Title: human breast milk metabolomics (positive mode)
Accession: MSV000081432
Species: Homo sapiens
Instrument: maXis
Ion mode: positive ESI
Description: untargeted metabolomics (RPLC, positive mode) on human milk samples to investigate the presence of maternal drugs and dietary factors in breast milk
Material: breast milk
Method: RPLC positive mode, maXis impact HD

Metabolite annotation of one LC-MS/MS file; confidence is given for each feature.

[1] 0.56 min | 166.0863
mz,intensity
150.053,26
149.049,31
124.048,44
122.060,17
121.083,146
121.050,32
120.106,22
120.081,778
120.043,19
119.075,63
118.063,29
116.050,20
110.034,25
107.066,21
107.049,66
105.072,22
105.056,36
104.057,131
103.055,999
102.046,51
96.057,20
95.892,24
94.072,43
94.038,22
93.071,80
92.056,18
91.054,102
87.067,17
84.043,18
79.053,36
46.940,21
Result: [M+H]+ of C9H11NO2. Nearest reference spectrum Phenylalanine, NC(Cc1ccccc1)C(=O)O; the fit is partial, so an isomer is as likely.
Assigned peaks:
- 79.053 C6H7+ (loss of C3H5NO2)
- 91.054 C7H7+ (loss of C2H5NO2)
- 93.071 C7H9+ (loss of C2H3NO2)
- 103.055 C8H7+ (loss of CH5NO2)
- 120.081 C8H10N+ (loss of CH2O2)

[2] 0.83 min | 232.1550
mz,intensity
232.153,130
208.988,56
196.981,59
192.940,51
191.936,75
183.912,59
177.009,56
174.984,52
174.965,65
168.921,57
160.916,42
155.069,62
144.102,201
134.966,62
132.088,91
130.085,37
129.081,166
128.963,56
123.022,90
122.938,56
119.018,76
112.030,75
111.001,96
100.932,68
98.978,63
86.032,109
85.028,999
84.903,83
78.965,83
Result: The ion is C11H22NO4+. Estimated probability 0.98.
Assigned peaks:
- 85.028 C4H5O2+
- 144.102 C7H14NO2+ (loss of C4H8O2)
- 155.069 C8H11O3+ (loss of C3H11NO)
- 232.153 C11H22NO4+ precursor

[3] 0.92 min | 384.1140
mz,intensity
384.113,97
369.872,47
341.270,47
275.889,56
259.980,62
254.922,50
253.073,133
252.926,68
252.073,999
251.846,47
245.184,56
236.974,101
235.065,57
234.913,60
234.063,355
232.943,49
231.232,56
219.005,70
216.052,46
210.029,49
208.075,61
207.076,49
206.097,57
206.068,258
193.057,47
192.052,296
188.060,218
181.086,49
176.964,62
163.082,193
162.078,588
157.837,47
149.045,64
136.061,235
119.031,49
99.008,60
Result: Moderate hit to S-N6-succinyladenosine, O=C(O)CC(Nc1ncnc2c1ncn2C1OC(CO)C(O)C1O)C(=O)O; C14H17N5O8 as [M+H]+. The formula is firmer than the structure.
Assigned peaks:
- 162.078 C7H8N5+
- 252.073 C9H10N5O4+
- 384.113 C14H18N5O8+ precursor

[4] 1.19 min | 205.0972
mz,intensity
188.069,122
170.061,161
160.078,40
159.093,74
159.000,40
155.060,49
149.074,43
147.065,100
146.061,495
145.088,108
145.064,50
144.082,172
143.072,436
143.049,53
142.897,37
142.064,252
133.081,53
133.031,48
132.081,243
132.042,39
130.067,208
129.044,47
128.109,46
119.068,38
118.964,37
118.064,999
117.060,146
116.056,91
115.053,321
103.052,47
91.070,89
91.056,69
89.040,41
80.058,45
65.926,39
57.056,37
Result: C11H12N2O2, [M+H]+: Tryptophan or an isomer (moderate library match). NC(Cc1c[nH]c2ccccc12)C(=O)O.
Assigned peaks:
- 91.056 C7H7+
- 115.053 C9H7+ (loss of C2H6N2O2)
- 118.064 C8H8N+ (loss of C3H5NO2)
- 132.081 C9H10N+ (loss of C2H3NO2)
- 144.082 C10H10N+ (loss of CH3NO2)
- 146.061 C9H8NO+ (loss of C2H5NO)
- 159.093 C10H11N2+ (loss of CH2O2)
- 170.061 C11H8NO+ (loss of H2O + NH3)
- 188.069 C11H10NO2+ (loss of NH3)

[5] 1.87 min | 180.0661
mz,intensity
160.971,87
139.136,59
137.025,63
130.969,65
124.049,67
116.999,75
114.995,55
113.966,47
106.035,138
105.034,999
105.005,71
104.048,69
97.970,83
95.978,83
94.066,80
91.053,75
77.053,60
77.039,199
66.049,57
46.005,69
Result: The ion is C9H10NO3+. Class: Benzene and substituted derivatives. Estimated probability 0.99.
Assigned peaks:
- 77.039 C6H5+
- 91.053 C7H7+ (loss of C2H3NO3)
- 94.066 C6H8N+ (loss of C3H2O3)
- 105.034 C7H5O+ (loss of C2H5NO2)
- 137.025 C7H5O3+ (loss of C2H5N)

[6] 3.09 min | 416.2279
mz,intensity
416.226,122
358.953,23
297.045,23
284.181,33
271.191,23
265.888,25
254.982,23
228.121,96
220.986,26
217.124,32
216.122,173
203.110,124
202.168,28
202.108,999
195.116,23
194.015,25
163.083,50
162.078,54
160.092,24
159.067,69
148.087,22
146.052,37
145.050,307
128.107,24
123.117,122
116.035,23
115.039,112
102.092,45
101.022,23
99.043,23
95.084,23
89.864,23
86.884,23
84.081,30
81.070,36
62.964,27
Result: Ion C20H34NO8+, likely [M+H]+ of C20H33NO8; structure open. Estimated probability 0.91.
Assigned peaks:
- 102.092 C5H12NO+
- 115.039 C5H7O3+
- 123.117 C9H15+
- 145.050 C6H9O4+
- 159.067 C7H11O4+
- 162.078 C6H12NO4+
- 202.108 C9H16NO4+
- 216.122 C10H18NO4+
- 228.121 C11H18NO4+
- 416.226 C20H34NO8+ precursor
Candidates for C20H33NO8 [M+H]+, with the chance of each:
- COC(=O)CCC(=O)OC1CC(C)(C)N(CCOC(=O)CCC(=O)O)C(C)(C)C1 (in silico), p=21%
- not listed, p=79%

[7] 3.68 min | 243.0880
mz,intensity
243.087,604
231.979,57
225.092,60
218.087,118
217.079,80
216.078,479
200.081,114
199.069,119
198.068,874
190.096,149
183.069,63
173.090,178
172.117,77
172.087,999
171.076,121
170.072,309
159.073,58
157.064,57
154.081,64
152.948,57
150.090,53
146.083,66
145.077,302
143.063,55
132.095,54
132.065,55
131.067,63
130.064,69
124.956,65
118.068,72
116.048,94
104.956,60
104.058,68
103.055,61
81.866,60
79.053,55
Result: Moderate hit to lumichrome, Cc1cc2nc3nc(O)nc(O)c3nc2cc1C; C12H10N4O2 as [M+H]+. The formula is firmer than the structure.
Assigned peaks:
- 103.055 C8H7+
- 130.064 C9H8N+
- 145.077 C9H9N2+ (loss of C3H2N2O2)
- 170.072 C10H8N3+ (loss of C2H3NO2)
- 172.087 C10H10N3+ (loss of C2HNO2)
- 198.068 C11H8N3O+ (loss of CH3NO)
- 200.081 C11H10N3O+ (loss of HNCO)
- 216.078 C11H10N3O2+ (loss of HCN)
- 243.087 C12H11N4O2+ precursor

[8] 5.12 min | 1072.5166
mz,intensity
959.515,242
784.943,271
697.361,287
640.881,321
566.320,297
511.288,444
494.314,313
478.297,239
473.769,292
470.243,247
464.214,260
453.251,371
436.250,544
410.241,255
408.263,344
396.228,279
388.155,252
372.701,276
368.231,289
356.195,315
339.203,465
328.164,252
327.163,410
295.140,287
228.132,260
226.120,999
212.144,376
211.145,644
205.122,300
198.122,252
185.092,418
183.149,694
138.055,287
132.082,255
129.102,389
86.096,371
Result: No confident match or formula.
